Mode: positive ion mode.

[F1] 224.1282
pic 224.1283 / 100 = C12H18NO3+ (precursor) | pic 165.0548 / 63 = C9H9O3+ (C3H9N lost) | pic 93.0700 / 45 = C7H9+ | pic 121.0649 / 30 = C8H9O+ | pic 155.9747 / 24 | pic 206.0816 / 21 | pic 81.0337 / 20 = C5H5O+ | pic 58.0656 / 20 = C3H8N+ | pic 79.0545 / 18 = C6H7+ | pic 119.0493 / 15 = C8H7O+ | pic 177.9566 / 14 | pic 200.9726 / 14 | pic 127.0390 / 13 = C6H7O3+ (C6H11N lost) | pic 149.0232 / 13 | pic 111.0441 / 12 = C6H7O2+ | pic 182.9619 / 11 | pic 110.0602 / 10 = C6H8NO+ | pic 60.0812 / 10 = C3H10N+ | pic 137.9643 / 10 | pic 162.0551 / 10 = C9H8NO2+ (C3H10O lost) | pic 148.0755 / 9 = C9H10NO+ (C3H8O2 lost) | pic 178.0866 / 9 = C10H12NO2+ (C2H6O lost) | pic 126.0548 / 9 = C6H8NO2+ (C6H10O lost) | pic 85.0286 / 8 = C4H5O2+ | pic 155.0708 / 8 = C8H11O3+ (C4H7N lost) | pic 81.0702 / 7 = C6H9+ | pic 112.0395 / 7 = C5H6NO2+ | pic 222.0917 / 7.
ID: Ion formula C12H18NO3+; adduct and structure open. Elutes at 40 s.

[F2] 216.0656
pic 81.0337 / 100 = C5H5O+ | pic 80.0497 / 44 = C5H6N+ | pic 155.0704 / 32 | pic 175.0869 / 30 | pic 189.1026 / 22 | pic 173.0810 / 21 | pic 111.0442 / 19 = C6H7O2+ | pic 94.0651 / 17 | pic 216.0654 / 15 = C12H10NO3+ (precursor) | pic 199.0867 / 13 | pic 188.0704 / 12 = C11H10NO2+ (CO lost) | pic 187.0863 / 11 | pic 108.0444 / 10 = C6H6NO+ | pic 171.0918 / 10 | pic 101.0598 / 7 | pic 129.0546 / 7 | pic 190.0863 / 7 | pic 150.0551 / 6 = C8H8NO2+ (C4H2O lost) | pic 148.0394 / 6 = C8H6NO2+ (C4H4O lost) | pic 69.0703 / 6 | pic 172.0755 / 6 = C11H10NO+ (CO2 lost) | pic 125.0597 / 6 | pic 137.0711 / 6 | pic 122.0601 / 5 | pic 95.0490 / 5 = C6H7O+ | pic 160.0757 / 5 = C10H10NO+ (C2O2 lost) | pic 126.0551 / 5 | pic 159.0916 / 5.
ID: Ion formula C12H10NO3+; adduct and structure open. Another ion of the same compound would help confirm this. Elutes at 45 s.

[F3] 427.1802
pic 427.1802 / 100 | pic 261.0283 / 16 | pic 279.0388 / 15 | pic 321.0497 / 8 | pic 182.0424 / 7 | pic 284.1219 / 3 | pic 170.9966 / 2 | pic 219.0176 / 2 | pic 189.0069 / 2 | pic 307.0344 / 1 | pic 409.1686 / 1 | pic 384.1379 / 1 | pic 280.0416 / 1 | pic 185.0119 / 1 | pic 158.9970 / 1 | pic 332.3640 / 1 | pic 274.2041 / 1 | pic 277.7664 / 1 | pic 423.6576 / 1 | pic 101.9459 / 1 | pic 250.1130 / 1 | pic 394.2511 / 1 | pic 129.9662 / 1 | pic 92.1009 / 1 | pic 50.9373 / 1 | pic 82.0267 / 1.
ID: Unknown. Elutes at 46 s.

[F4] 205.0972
pic 188.0706 / 100 = C11H10NO2+ (NH3 lost) | pic 146.0601 / 54 = C9H8NO+ (C2H5NO lost) | pic 205.0972 / 30 = C11H13N2O2+ (precursor) | pic 81.0337 / 24 | pic 85.0285 / 17 | pic 187.0867 / 10 | pic 144.0808 / 10 = C10H10N+ (CH3NO2 lost) | pic 80.0497 / 10 | pic 189.0739 / 7 | pic 153.0547 / 7 | pic 159.0920 / 7 = C10H11N2+ (CH2O2 lost) | pic 147.0637 / 7 | pic 118.0649 / 7 = C8H8N+ (C3H5NO2 lost) | pic 138.0551 / 6 | pic 108.0445 / 6 | pic 123.0806 / 6 | pic 110.0600 / 5 | pic 188.0990 / 5 | pic 132.0809 / 4 = C9H10N+ (C2H3NO2 lost) | pic 109.0649 / 4 | pic 170.0599 / 4 = C11H8NO+ (H2O + NH3 lost) | pic 169.0858 / 4 | pic 189.1026 / 3 | pic 99.0440 / 3 | pic 146.1010 / 3 | pic 199.9898 / 3 | pic 97.0647 / 3 | pic 178.1240 / 3.
ID: Tentative: Tryptophan (C11H12N2O2, [M+H]+), c1ccc2c(CC(N)C(=O)O)c[nH]c2c1, or a close isomer. Alternative with the same formula: O=C(O)CNCc1c[nH]c2ccccc12. Belongs to Organoheterocyclic compounds / Indoles and derivatives. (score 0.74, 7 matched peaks). Elutes at 50 s.

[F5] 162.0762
pic 134.0812 / 100 = C5H12NO3+ (CO lost) | pic 85.0286 / 89 = C4H5O2+ (C2H7NO2 lost) | pic 117.0547 / 81 = C5H9O3+ (CH3NO lost) | pic 116.0707 / 72 = C5H10NO2+ (CH2O2 lost) | pic 69.0339 / 68 = C4H5O+ (C2H7NO3 lost) | pic 71.0495 / 54 = C4H7O+ (C2H5NO3 lost) | pic 61.0289 / 52 = C2H5O2+ | pic 144.0656 / 52 = C6H10NO3+ (H2O lost) | pic 162.0763 / 50 = C6H12NO4+ (precursor) | pic 73.0288 / 46 = C3H5O2+ (C3H7NO2 lost) | pic 74.0603 / 43 = C3H8NO+ (C3H4O3 lost) | pic 99.0442 / 41 = C5H7O2+ (CH5NO2 lost) | pic 97.0284 / 31 = C5H5O2+ (CH7NO2 lost) | pic 91.0390 / 27 = C3H7O3+ (C3H5NO lost) | pic 98.0601 / 24 = C5H8NO+ (CH2O2 + H2O lost) | pic 60.0449 / 21 = C2H6NO+ | pic 96.0444 / 21 = C5H6NO+ (CH6O3 lost) | pic 145.0862 / 20 | pic 84.9599 / 19 | pic 126.0552 / 19 = C6H8NO2+ (2 H2O lost) | pic 57.0340 / 17 = C3H5O+ | pic 145.0761 / 16 | pic 145.0500 / 14 = C6H9O4+ (NH3 lost) | pic 81.0336 / 14 = C5H5O+ (CH7NO3 lost) | pic 89.0598 / 14 = C4H9O2+ (C2H3NO2 lost) | pic 135.0918 / 14 | pic 103.0390 / 13 = C4H7O3+ (C2H5NO lost) | pic 84.0446 / 11 = C4H6NO+ (C2H6O3 lost).
ID: Ion formula C6H12NO4+; adduct and structure open. Elutes at 72 s.

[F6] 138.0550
pic 138.0551 / 100 = C7H8NO2+ (precursor) | pic 82.0653 / 76 = C5H8N+ (C2O2 lost) | pic 110.0602 / 70 = C6H8NO+ (CO lost) | pic 121.0761 / 54 | pic 111.9685 / 51 | pic 83.0493 / 47 = C5H7O+ (C2HNO lost) | pic 95.0492 / 39 = C6H7O+ (HNCO lost) | pic 67.0546 / 38 = C5H7+ (C2HNO2 lost) | pic 109.0761 / 30 | pic 122.0602 / 29 | pic 74.0967 / 28 | pic 94.0652 / 27 = C6H8N+ (CO2 lost) | pic 70.9421 / 21 | pic 120.0447 / 20 = C7H6NO+ (H2O lost) | pic 96.0444 / 15 = C5H6NO+ (C2H2O lost) | pic 80.0496 / 14 = C5H6N+ (C2H2O2 lost) | pic 81.0337 / 14 = C5H5O+ (C2H3NO lost) | pic 129.9790 / 14 | pic 113.0346 / 13 | pic 108.0444 / 13 = C6H6NO+ (CH2O lost) | pic 92.0495 / 13 = C6H6N+ (CH2O2 lost) | pic 81.0701 / 13 | pic 88.9524 / 12 | pic 54.9474 / 12 | pic 55.0548 / 11 = C4H7+ (C3HNO2 lost) | pic 95.0604 / 11 | pic 111.0634 / 11 | pic 111.0555 / 11.
ID: Ion formula C7H8NO2+; adduct and structure open. Elutes at 53 s.

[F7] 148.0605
pic 84.0446 / 100 = C4H6NO+ (CH2O2 + H2O lost) | pic 130.0500 / 34 = C5H8NO3+ (H2O lost) | pic 102.0551 / 31 = C4H8NO2+ (CH2O2 lost) | pic 108.0445 / 6 | pic 148.0604 / 6 = C5H10NO4+ (precursor) | pic 121.0760 / 5 | pic 126.0552 / 5 | pic 85.0478 / 4 | pic 83.0493 / 2 | pic 85.0286 / 2 = C4H5O2+ (CH5NO2 lost) | pic 56.0499 / 2 = C3H6N+ (C2H4O4 lost) | pic 55.0548 / 2 | pic 130.0864 / 2 | pic 131.0532 / 2 | pic 88.9526 / 2 | pic 73.0651 / 1 | pic 84.0810 / 1 | pic 131.0605 / 1 | pic 75.0444 / 1 | pic 130.9666 / 1 | pic 113.0597 / 1 | pic 119.0602 / 1 | pic 107.9503 / 1 | pic 122.0601 / 1 | pic 121.0395 / 1.
ID: C5H9NO4, seen as [M+H]+. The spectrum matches glutamic acid, C(CC(N)C(=O)O)C(=O)O (MSI level 2). (Carboxylic acids and derivatives). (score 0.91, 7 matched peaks). Elutes at 48 s.

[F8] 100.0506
pic 73.0400 / 100 = C2H5N2O+ (HCN lost) | pic 100.0506 / 53 = C3H6N3O+ (precursor) | pic 57.0452 / 17 = C2H5N2+ (HNCO lost) | pic 55.0548 / 17 | pic 83.0493 / 16 | pic 82.0653 / 10 | pic 83.0242 / 8 = C3H3N2O+ (NH3 lost) | pic 88.0044 / 5 | pic 56.0136 / 5 = C2H2NO+ (CH4N2 lost) | pic 69.0338 / 5 | pic 72.0447 / 5 | pic 71.0495 / 4 | pic 56.9653 / 4 | pic 60.0449 / 4 | pic 74.0434 / 3 | pic 79.0180 / 3 | pic 72.0812 / 3 | pic 83.0858 / 3 | pic 57.0340 / 2 | pic 56.0500 / 2 | pic 59.0497 / 2 | pic 59.0609 / 2 | pic 53.0392 / 2 | pic 72.0559 / 2 | pic 58.0656 / 2 | pic 82.0288 / 2 | pic 88.0234 / 2 | pic 89.0020 / 2.
ID: C3H6N3O+; most likely C3H5N3O as [M+H]+. No structure assigned. Elutes at 61 s.
Candidates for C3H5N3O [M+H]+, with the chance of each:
- cyanomethylurea, N#CCNC(N)=O: 13%
- 5-amino-1H-imidazol-4-ol, Nc1[nH]cnc1O: 7%
- N=C1OC(=N)C1N (in silico): 6%
- 4-amino-1,3-dihydroimidazol-2-one, Nc1c[nH]c(=O)[nH]1: 5%
- 2,5-dihydro-1H-1,3,5-triazin-6-one, O=C1NC=NCN1: 5%
- none of these: 64%

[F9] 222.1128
pic 222.1127 / 100 = C12H16NO3+ (precursor) | pic 58.0657 / 48 = C3H8N+ | pic 119.0492 / 46 = C8H7O+ | pic 165.0550 / 45 = C9H9O3+ (C3H7N lost) | pic 178.1227 / 45 = C11H16NO+ (CO2 lost) | pic 93.0700 / 32 = C7H9+ | pic 155.9749 / 28 | pic 149.0234 / 27 = C8H5O3+ (C4H11N lost) | pic 111.0442 / 22 = C6H7O2+ | pic 81.0338 / 21 = C5H5O+ | pic 178.0860 / 21 = C10H12NO2+ (C2H4O lost) | pic 177.0549 / 19 = C10H9O3+ (C2H7N lost) | pic 200.9724 / 19 | pic 121.0648 / 19 = C8H9O+ | pic 156.9826 / 18 | pic 128.0706 / 18 = C6H10NO2+ (C6H6O lost) | pic 126.0552 / 16 = C6H8NO2+ (C6H8O lost) | pic 206.0813 / 15 = C11H12NO3+ (CH4 lost) | pic 135.0441 / 13 = C8H7O2+ (C4H9NO lost) | pic 205.0980 / 13 | pic 80.0497 / 13 = C5H6N+ | pic 91.0544 / 12 = C7H7+ | pic 179.1261 / 11 | pic 148.0757 / 11 = C9H10NO+ (C3H6O2 lost) | pic 108.0807 / 11 = C7H10N+ | pic 127.0984 / 10 | pic 108.0445 / 10 = C6H6NO+ | pic 198.9688 / 10.
ID: Ion formula C12H16NO3+; adduct and structure open. Elutes at 60 s.

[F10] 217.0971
pic 217.0973 / 100 = C12H13N2O2+ (precursor) | pic 175.0867 / 57 = C10H11N2O+ (C2H2O lost) | pic 155.0705 / 46 | pic 176.0706 / 44 = C10H10NO2+ (C2H3N lost) | pic 81.0337 / 41 = C5H5O+ | pic 189.1026 / 36 = C11H13N2O+ (CO lost) | pic 173.0811 / 35 | pic 111.0441 / 31 = C6H7O2+ | pic 199.0867 / 27 = C12H11N2O+ (H2O lost) | pic 94.0651 / 25 = C6H8N+ | pic 200.0708 / 22 = C12H10NO2+ (NH3 lost) | pic 80.0497 / 20 = C5H6N+ | pic 172.0757 / 19 = C11H10NO+ (CH3NO lost) | pic 190.0860 / 17 = C11H12NO2+ (HCN lost) | pic 95.0492 / 10 = C6H7O+ | pic 200.0908 / 10 | pic 188.0706 / 10 = C11H10NO2+ (CH3N lost) | pic 136.0391 / 10 = C7H6NO2+ (C5H7N lost) | pic 194.9733 / 10 | pic 173.0715 / 9 = C10H9N2O+ (C2H4O lost) | pic 144.0806 / 9 = C10H10N+ (C2H3NO2 lost) | pic 148.0756 / 9 = C9H10NO+ (C3H3NO lost) | pic 82.0653 / 8 = C5H8N+ | pic 108.0444 / 8 = C6H6NO+ | pic 101.0598 / 8 = C5H9O2+ | pic 83.0495 / 8 = C5H7O+ | pic 160.0761 / 8 = C10H10NO+ (C2H3NO lost) | pic 201.1027 / 8.
ID: Ion formula C12H13N2O2+; adduct and structure open. Elutes at 59 s.

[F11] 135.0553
pic 135.0553 / 100 = C7H7N2O+ (precursor) | pic 107.0604 / 33 = C6H7N2+ (CO lost) | pic 80.0497 / 10 = C5H6N+ (C2HNO lost) | pic 73.0651 / 3 | pic 108.0638 / 2 | pic 74.0240 / 2 | pic 117.0546 / 2 | pic 109.0761 / 2 | pic 88.0394 / 2 | pic 125.0026 / 1 | pic 106.9920 / 1 | pic 106.0526 / 1 | pic 55.9349 / 1 | pic 73.0286 / 1 | pic 97.0076 / 1 | pic 53.0392 / 1 | pic 90.9477 / 1 | pic 68.0499 / 1 | pic 108.0810 / 1 | pic 108.0442 / 1 | pic 116.0705 / 1 | pic 93.0699 / 1 | pic 78.0575 / 1.
ID: Ion formula C7H7N2O+; adduct and structure open. Elutes at 44 s.

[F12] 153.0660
pic 108.0444 / 100 = C6H6NO+ (CH3NO lost) | pic 126.0550 / 65 = C6H8NO2+ (HCN lost) | pic 125.0710 / 36 = C6H9N2O+ (CO lost) | pic 80.0497 / 18 = C5H6N+ (C2H3NO2 lost) | pic 107.0604 / 15 = C6H7N2+ (CH2O2 lost) | pic 136.0758 / 14 | pic 59.0735 / 11 | pic 153.0660 / 10 = C7H9N2O2+ (precursor) | pic 81.0337 / 9 = C5H5O+ (C2H4N2O lost) | pic 58.0656 / 8 | pic 108.0808 / 6 | pic 68.0499 / 6 = C4H6N+ (C3H3NO2 lost) | pic 109.0285 / 6 = C6H5O2+ (CH4N2 lost) | pic 130.0169 / 5 | pic 135.0918 / 5 | pic 98.0601 / 4 = C5H8NO+ (C2HNO lost) | pic 109.0479 / 4 | pic 83.0494 / 3 | pic 135.0554 / 3 | pic 102.0219 / 3 | pic 127.0583 / 3 | pic 96.0808 / 3 | pic 136.0394 / 3 | pic 81.0701 / 3 | pic 110.0601 / 2 | pic 95.0492 / 2 | pic 109.0648 / 2 | pic 111.0440 / 2.
ID: C7H9N2O2+; most likely C7H8N2O2 as [M+H]+. No structure assigned. Elutes at 67 s.

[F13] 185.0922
pic 149.0711 / 100 = C8H9N2O+ (2 H2O lost) | pic 167.0817 / 78 = C8H11N2O2+ (H2O lost) | pic 126.0550 / 69 = C6H8NO2+ (C2H5NO lost) | pic 185.0922 / 67 = C8H13N2O3+ (precursor) | pic 84.9598 / 50 | pic 121.0762 / 36 = C7H9N2+ (CH2O2 + H2O lost) | pic 163.9406 / 34 | pic 114.9565 / 32 | pic 116.9720 / 27 | pic 107.0603 / 23 = C6H7N2+ (C2H6O3 lost) | pic 137.0712 / 23 = C7H9N2O+ (CH4O2 lost) | pic 113.9637 / 22 | pic 117.9798 / 22 | pic 128.9509 / 21 | pic 105.9350 / 21 | pic 107.0857 / 20 | pic 55.9349 / 18 | pic 127.0391 / 18 = C6H7O3+ (C2H6N2 lost) | pic 144.0657 / 17 = C6H10NO3+ (C2H3N lost) | pic 86.0965 / 16 = C5H12N+ (C3HNO3 lost) | pic 97.0286 / 14 = C5H5O2+ (C3H8N2O lost) | pic 111.0441 / 13 = C6H7O2+ (C2H6N2O lost) | pic 161.9697 / 13 | pic 81.0701 / 13 = C6H9+ | pic 109.0650 / 13 = C7H9O+ (CH4N2O2 lost) | pic 84.0446 / 13 = C4H6NO+ | pic 140.0709 / 13 = C7H10NO2+ (CH3NO lost) | pic 181.9507 / 13.
ID: Ion formula C8H13N2O3+; adduct and structure open. Elutes at 62 s.
Candidates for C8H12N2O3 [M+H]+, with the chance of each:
- 4-pyrazin-2-ylbutane-1,2,3-triol, OCC(O)C(O)Cc1cnccn1: 22%
- 3-[3-(hydroxymethyl)pyrazin-2-yl]propane-1,2-diol, OCc1nccnc1CC(O)CO: 6%
- none of these: 72%

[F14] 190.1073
pic 137.0598 / 100 = C8H9O2+ (2 H2O + NH3 lost) | pic 173.0810 / 81 = C8H13O4+ (NH3 lost) | pic 155.0703 / 49 = C8H11O3+ (H2O + NH3 lost) | pic 127.0754 / 17 = C7H11O2+ (CH5NO2 lost) | pic 81.0701 / 17 = C6H9+ | pic 109.0648 / 17 = C7H9O+ (CH7NO3 lost) | pic 190.1067 / 14 = C8H16NO4+ (precursor) | pic 96.0446 / 13 | pic 108.0445 / 12 | pic 138.0632 / 10 | pic 111.0441 / 10 = C6H7O2+ (C2H9NO2 lost) | pic 81.0337 / 9 = C5H5O+ | pic 162.0761 / 7 = C6H12NO4+ (C2H4 lost) | pic 94.0653 / 7 | pic 97.0285 / 7 = C5H5O2+ (C3H11NO2 lost) | pic 164.0706 / 7 | pic 126.0551 / 7 | pic 174.0848 / 6 | pic 172.0969 / 5 = C8H14NO3+ (H2O lost) | pic 88.0758 / 5 | pic 163.0869 / 5 | pic 69.0338 / 5 = C4H5O+ | pic 134.0813 / 5 | pic 120.0807 / 5 | pic 59.0497 / 5 = C3H7O+ | pic 162.0913 / 5 | pic 116.0710 / 4 | pic 122.0601 / 4.
ID: Ion formula C8H16NO4+; adduct and structure open. Elutes at 67 s.

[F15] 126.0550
pic 126.0550 / 100 = C6H8NO2+ (precursor) | pic 108.0444 / 69 = C6H6NO+ (H2O lost) | pic 84.9598 / 23 | pic 109.0284 / 14 = C6H5O2+ (NH3 lost) | pic 80.0497 / 10 = C5H6N+ (CH2O2 lost) | pic 81.0337 / 8 = C5H5O+ (CH3NO lost) | pic 109.0477 / 5 | pic 107.0604 / 3 | pic 102.9702 / 3 | pic 98.0600 / 2 | pic 56.9653 / 1 | pic 70.0654 / 1 | pic 84.0445 / 1 | pic 55.0548 / 1.
ID: C6H8NO2+; most likely C6H7NO2 as [M+H]+. No structure assigned. Class: Phenols. Elutes at 64 s.
Candidates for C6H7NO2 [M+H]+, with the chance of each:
- 4-aminobenzene-1,3-diol, Nc1ccc(O)cc1O: 6%
- 4-Aminocatechol, Nc1ccc(O)c(O)c1: 6%
- 3-aminobenzene-1,2-diol, Nc1cccc(O)c1O: 6%
- 2-aminobenzene-1,3-diol, Nc1c(O)cccc1O: 5%
- aminohydroquinone, Nc1cc(O)ccc1O: 4%
- none of these: 73%

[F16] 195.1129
pic 195.1129 / 100 = C10H15N2O2+ (precursor) | pic 120.0445 / 80 = C7H6NO+ (C3H9NO lost) | pic 70.0655 / 49 = C4H8N+ | pic 135.0439 / 21 = C8H7O2+ (C2H8N2 lost) | pic 98.0601 / 17 = C5H8NO+ (C5H7NO lost) | pic 178.0864 / 15 = C10H12NO2+ (NH3 lost) | pic 81.0337 / 12 = C5H5O+ | pic 58.0657 / 10 = C3H8N+ | pic 73.0287 / 9 = C3H5O2+ | pic 89.0599 / 9 | pic 149.9619 / 9 | pic 80.0497 / 8 = C5H6N+ | pic 136.0758 / 8 = C8H10NO+ (C2H5NO lost) | pic 125.9642 / 7 | pic 150.0916 / 7 = C9H12NO+ (CH3NO lost) | pic 154.0862 / 7 = C8H12NO2+ (C2H3N lost) | pic 121.0480 / 7 | pic 121.0285 / 6 = C7H5O2+ (C3H10N2 lost) | pic 148.0758 / 6 = C9H10NO+ (CH5NO lost) | pic 131.9508 / 6 | pic 94.9226 / 5 | pic 152.0707 / 5 = C8H10NO2+ (C2H5N lost) | pic 177.1019 / 5 = C10H13N2O+ (H2O lost) | pic 151.0761 / 5 = C9H11O2+ (CH4N2 lost) | pic 176.0717 / 5 | pic 107.0605 / 5 = C6H7N2+ (C4H8O2 lost) | pic 83.9299 / 5 | pic 69.0338 / 4 = C4H5O+.
ID: Ion formula C10H15N2O2+; adduct and structure open. Elutes at 40 s.

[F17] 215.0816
pic 81.0337 / 100 = C5H5O+ | pic 215.0815 / 73 = C12H11N2O2+ (precursor) | pic 80.0497 / 68 = C5H6N+ | pic 188.0709 / 20 = C11H10NO2+ (HCN lost) | pic 175.0867 / 12 | pic 187.0869 / 10 = C11H11N2O+ (CO lost) | pic 173.0809 / 10 | pic 111.0441 / 9 = C6H7O2+ | pic 95.0858 / 8 | pic 155.0706 / 7 | pic 138.0552 / 6 = C7H8NO2+ (C5H3N lost) | pic 84.9599 / 6 | pic 160.0757 / 6 = C10H10NO+ (C2HNO lost) | pic 186.0789 / 6 | pic 94.0653 / 6 = C6H8N+ | pic 108.0443 / 6 = C6H6NO+ | pic 197.0711 / 6 = C12H9N2O+ (H2O lost) | pic 82.0370 / 5 | pic 176.9388 / 5 | pic 139.0583 / 4 | pic 158.9279 / 4 | pic 133.1012 / 4 | pic 137.0710 / 4 | pic 135.1169 / 4 | pic 179.0098 / 4 | pic 200.9569 / 4 | pic 123.0804 / 4 | pic 188.0899 / 4.
ID: Ion formula C12H11N2O2+; adduct and structure open. Elutes at 41 s.

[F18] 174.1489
pic 129.0910 / 100 = C7H13O2+ (C2H7N lost) | pic 72.0811 / 92 = C4H10N+ | pic 80.0497 / 52 = C5H6N+ (C4H14O2 lost) | pic 97.0648 / 34 = C6H9O+ (C3H11NO lost) | pic 141.0909 / 33 | pic 174.1487 / 25 = C9H20NO2+ (precursor) | pic 57.0704 / 20 = C4H9+ | pic 108.0444 / 18 | pic 128.0707 / 17 | pic 148.0758 / 15 | pic 111.0442 / 13 | pic 81.0336 / 13 = C5H5O+ (C4H15NO lost) | pic 139.0755 / 12 | pic 128.1070 / 12 = C7H14NO+ (C2H6O lost) | pic 138.0551 / 11 | pic 100.1119 / 11 = C6H14N+ (C3H6O2 lost) | pic 68.0499 / 10 = C4H6N+ | pic 83.0494 / 10 = C5H7O+ (C4H13NO lost) | pic 100.0757 / 9 = C5H10NO+ (C4H10O lost) | pic 156.1020 / 9 | pic 125.0025 / 8 | pic 126.0548 / 8 | pic 128.1436 / 8 = C8H18N+ (CH2O2 lost) | pic 97.0283 / 7 | pic 130.0396 / 7 | pic 70.0655 / 7 = C4H8N+ | pic 146.0810 / 6 | pic 134.0030 / 6.
ID: C9H20NO2+; most likely C9H19NO2 as [M+H]+. No structure assigned. Elutes at 58 s.

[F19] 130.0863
pic 130.0863 / 100 = C6H12NO2+ (precursor) | pic 84.0446 / 61 = C4H6NO+ (C2H6O lost) | pic 84.0809 / 48 = C5H10N+ (CH2O2 lost) | pic 88.9527 / 45 | pic 112.0757 / 41 = C6H10NO+ (H2O lost) | pic 97.0077 / 32 | pic 67.0546 / 24 = C5H7+ (CH5NO2 lost) | pic 83.0493 / 24 = C5H7O+ (CH5NO lost) | pic 107.9507 / 21 | pic 102.0914 / 19 = C5H12NO+ (CO lost) | pic 57.0340 / 17 = C3H5O+ (C3H7NO lost) | pic 89.9400 / 17 | pic 88.0759 / 16 = C4H10NO+ (C2H2O lost) | pic 125.9611 / 14 | pic 55.0547 / 14 = C4H7+ (C2H5NO2 lost) | pic 95.0492 / 13 = C6H7O+ (H2O + NH3 lost) | pic 113.0598 / 12 = C6H9O2+ (NH3 lost) | pic 86.0966 / 12 = C5H12N+ (CO2 lost) | pic 74.0967 / 12 = C4H12N+ (C2O2 lost) | pic 120.0237 / 11 | pic 56.0500 / 11 = C3H6N+ (C3H6O2 lost) | pic 57.0704 / 11 = C4H9+ (C2H3NO2 lost) | pic 111.0442 / 10 | pic 85.0286 / 10 = C4H5O2+ (C2H7N lost) | pic 72.9374 / 9 | pic 102.0219 / 9 | pic 85.0650 / 9 = C5H9O+ (CH3NO lost) | pic 87.0041 / 9.
ID: Ion formula C6H12NO2+; adduct and structure open. Elutes at 69 s.
Candidates, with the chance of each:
- Afegostat, OCC1CNCC(O)C1O as [M+H-H2O]+: 26%
- Nipecotic acid, O=C(O)C1CCCNC1 as [M+H]+: 16%
- 2-aminocyclopentanecarboxylic acid, NC1CCCC1C(=O)O as [M+H]+: 4%
- none of these: 54%

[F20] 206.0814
pic 81.0337 / 100 = C5H5O+ | pic 206.0811 / 67 = C11H12NO3+ (precursor) | pic 188.0709 / 46 = C11H10NO2+ (H2O lost) | pic 187.0867 / 26 | pic 110.0601 / 25 = C6H8NO+ (C5H4O2 lost) | pic 80.0498 / 22 = C5H6N+ | pic 160.0758 / 18 = C10H10NO+ (CH2O2 lost) | pic 108.0444 / 17 = C6H6NO+ (C5H6O2 lost) | pic 146.0600 / 17 = C9H8NO+ (C2H4O2 lost) | pic 190.0863 / 17 | pic 189.1028 / 14 | pic 111.0440 / 13 = C6H7O2+ (C5H5NO lost) | pic 164.0708 / 12 = C9H10NO2+ (C2H2O lost) | pic 84.9598 / 11 | pic 189.1122 / 11 | pic 112.0757 / 10 | pic 161.0711 / 10 | pic 164.1080 / 10 | pic 180.1012 / 9 | pic 189.0740 / 9 | pic 189.0660 / 8 | pic 162.0916 / 8 = C10H12NO+ (CO2 lost) | pic 105.0700 / 7 = C8H9+ | pic 109.9016 / 7 | pic 98.0602 / 7 = C5H8NO+ | pic 83.0494 / 7 = C5H7O+ | pic 82.0369 / 7 | pic 59.0203 / 6.
ID: Ion formula C11H12NO3+; adduct and structure open. Elutes at 62 s.

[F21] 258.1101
pic 104.1071 / 100 = C5H14NO+ | pic 258.1102 / 19 = C8H21NO6P+ (precursor) | pic 124.9999 / 11 = C2H6O4P+ | pic 184.0735 / 6 = C5H15NO4P+ (C3H6O2 lost) | pic 74.0968 / 6 | pic 105.1105 / 5 | pic 86.0965 / 5 = C5H12N+ | pic 60.0813 / 3 = C3H10N+ | pic 140.0685 / 2 | pic 193.9006 / 1 | pic 183.1132 / 1 | pic 145.9772 / 1 | pic 81.0700 / 1 | pic 160.1669 / 1 | pic 58.0656 / 1 | pic 141.0570 / 1 | pic 144.1656 / 1 | pic 55.9433 / 1.
ID: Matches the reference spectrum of Glycero-3-phosphocholine. Formula C8H21NO6P, ion [M]+, structure C[N+](C)(C)CCOP(=O)(O)OCC(O)CO. Class: Lipids and lipid-like molecules > Glycerophospholipids. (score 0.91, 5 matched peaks). Elutes at 40 s.

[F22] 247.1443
pic 188.0707 / 100 = C11H10NO2+ (C3H9N lost) | pic 60.0813 / 54 = C3H10N+ protonated trimethylamine | pic 146.0601 / 39 = C9H8NO+ | pic 189.0740 / 13 | pic 144.0809 / 6 = C10H10N+ | pic 247.1442 / 4 = C14H19N2O2+ (precursor) | pic 147.0634 / 4 | pic 118.0652 / 2 = C8H8N+ | pic 170.0602 / 2 = C11H8NO+ (C3H11NO lost) | pic 61.0846 / 2 | pic 85.0286 / 1.
ID: [M+H]+, C14H18N2O2, c12ccccc1c(CC(C(=O)[O-])[N+](C)(C)C)c[nH]2, Hypaphorine [level 2]. Class: Carboxylic acids and derivatives. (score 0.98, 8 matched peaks). Elutes at 71 s.

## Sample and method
Species: Homo sapiens
Mass spectrometer: Q Exactive
Material: human milk
Tags: Human milk, Breastmilk
